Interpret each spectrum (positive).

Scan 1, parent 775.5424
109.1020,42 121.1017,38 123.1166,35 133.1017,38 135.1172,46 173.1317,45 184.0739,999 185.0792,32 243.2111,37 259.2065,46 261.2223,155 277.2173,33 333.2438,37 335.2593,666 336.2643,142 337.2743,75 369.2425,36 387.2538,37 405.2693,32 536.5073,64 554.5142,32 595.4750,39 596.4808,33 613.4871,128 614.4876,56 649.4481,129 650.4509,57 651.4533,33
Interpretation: No confident match or formula. Retention time: 10.2 min.

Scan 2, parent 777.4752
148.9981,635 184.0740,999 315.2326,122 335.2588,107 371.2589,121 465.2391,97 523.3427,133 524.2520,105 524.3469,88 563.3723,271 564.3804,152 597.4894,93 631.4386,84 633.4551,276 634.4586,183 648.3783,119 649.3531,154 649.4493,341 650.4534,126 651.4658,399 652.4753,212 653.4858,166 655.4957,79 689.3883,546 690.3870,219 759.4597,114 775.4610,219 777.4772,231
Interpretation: No confident match or formula. Retention time: 10.4 min.

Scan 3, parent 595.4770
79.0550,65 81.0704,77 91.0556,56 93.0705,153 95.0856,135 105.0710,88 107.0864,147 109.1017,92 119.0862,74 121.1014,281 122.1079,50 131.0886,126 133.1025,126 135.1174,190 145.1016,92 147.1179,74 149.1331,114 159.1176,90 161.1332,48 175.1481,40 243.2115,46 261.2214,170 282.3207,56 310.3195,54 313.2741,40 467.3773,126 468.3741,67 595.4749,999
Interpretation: Main product ions: 261.2214 C18H29O+, 135.1174 C10H15+, 121.1014 C9H13+. Precursor ion composition C39H63O4+; no structure assigned. Retention time: 10.9 min.

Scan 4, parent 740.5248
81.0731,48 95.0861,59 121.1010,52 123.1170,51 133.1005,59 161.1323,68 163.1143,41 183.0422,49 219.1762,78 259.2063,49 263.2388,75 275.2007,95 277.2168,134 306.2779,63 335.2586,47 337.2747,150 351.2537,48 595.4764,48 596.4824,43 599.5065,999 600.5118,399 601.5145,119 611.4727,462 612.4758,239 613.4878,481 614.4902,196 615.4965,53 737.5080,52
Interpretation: Assigned ions: 612.4758 C35H67NO5P+, 599.5065 C39H67O4+, 337.2747 C21H37O3+, 277.2168 C18H29O2+. PE 36:4, C41H74NO8P, [M+H]+; phosphatidylethanolamine by its class-specific fragments. Retention time: 10.9 min.

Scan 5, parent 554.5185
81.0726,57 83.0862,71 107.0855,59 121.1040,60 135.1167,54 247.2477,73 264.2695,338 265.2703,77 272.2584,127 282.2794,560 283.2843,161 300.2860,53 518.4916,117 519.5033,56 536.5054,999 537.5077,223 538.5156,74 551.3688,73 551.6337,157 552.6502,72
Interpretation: Main product ions: 536.5054 C34H66NO3+, 518.4916 C34H64NO2+, 282.2794 C18H36NO+, 272.2584 C16H34NO2+, 264.2695 C18H34N+, 83.0862 C6H11+. Likely formula C34H67NO4 ([M+H]+, ion C34H68NO4+). Class: Sphingolipids. (p = 0.98). Retention time: 10.9 min.

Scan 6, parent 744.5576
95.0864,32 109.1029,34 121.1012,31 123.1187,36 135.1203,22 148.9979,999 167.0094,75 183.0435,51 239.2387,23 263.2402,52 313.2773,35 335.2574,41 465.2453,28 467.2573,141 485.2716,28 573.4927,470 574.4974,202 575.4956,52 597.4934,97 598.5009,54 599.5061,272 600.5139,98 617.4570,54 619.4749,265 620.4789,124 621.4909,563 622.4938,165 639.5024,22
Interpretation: Not annotated. Retention time: 12.7 min.

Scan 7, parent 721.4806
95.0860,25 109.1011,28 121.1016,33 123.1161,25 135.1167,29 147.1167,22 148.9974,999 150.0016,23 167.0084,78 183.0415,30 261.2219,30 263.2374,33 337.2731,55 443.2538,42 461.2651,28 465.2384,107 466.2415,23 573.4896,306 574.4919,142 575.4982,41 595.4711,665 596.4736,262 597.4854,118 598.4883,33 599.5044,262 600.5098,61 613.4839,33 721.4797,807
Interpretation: Assigned ions: 573.4896 C37H65O4+, 148.9974 C2H7NaO4P+. Likely formula C39H71O8P ([M+Na]+, ion C39H71NaO8P+). (p = 0.98). Retention time: 13.0 min.
Ranked candidates for C39H71O8P [M+Na]+: CCC=CCC=CCC=CCCCCCCCC(=O)OC(COC(=O)CCCCCCCCCCCCCCC)COP(=O)(O)OCC: 0.30; CCC=CCC=CCC=CCCCCCCCC(=O)OCC(COP(=O)(O)OCC)OC(=O)CCCCCCCCCCCCCCC (in silico): 0.06; CCCCC=CCCCCCCCC(=O)OCC(COP(=O)(O)OCC)OC(=O)CCCCCCCCCC=CCC=CCCCCC: 0.05; not listed: 0.59

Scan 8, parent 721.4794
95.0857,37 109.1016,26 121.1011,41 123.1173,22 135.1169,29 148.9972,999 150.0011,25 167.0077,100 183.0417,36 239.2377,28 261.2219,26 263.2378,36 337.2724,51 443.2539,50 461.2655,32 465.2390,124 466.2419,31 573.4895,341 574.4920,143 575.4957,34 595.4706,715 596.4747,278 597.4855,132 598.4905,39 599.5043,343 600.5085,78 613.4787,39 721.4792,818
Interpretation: Likely formula C39H71O8P ([M+Na]+, ion C39H71NaO8P+). Class: Glycerophospholipids. (p = 0.98). Retention time: 13.1 min.
Ranked candidates for C39H71O8P [M+Na]+: CCC=CCC=CCC=CCCCCCCCC(=O)OC(COC(=O)CCCCCCCCCCCCCCC)COP(=O)(O)OCC: 0.30; CCC=CCC=CCC=CCCCCCCCC(=O)OCC(COP(=O)(O)OCC)OC(=O)CCCCCCCCCCCCCCC (in silico): 0.06; CCCCC=CCCCCCCCC(=O)OCC(COP(=O)(O)OCC)OC(=O)CCCCCCCCCC=CCC=CCCCCC: 0.05; not listed: 0.59

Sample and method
Source given for the study: food metagenome
Instrument: maXis
Food category: food_source_plant
Material: Kohlrabi_raw
Extract: ethanol-water (19:1)
Setting: solid material, frozen
Method: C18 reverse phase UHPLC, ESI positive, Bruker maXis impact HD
Study: GFOP - Food - Beverage - Data set 1
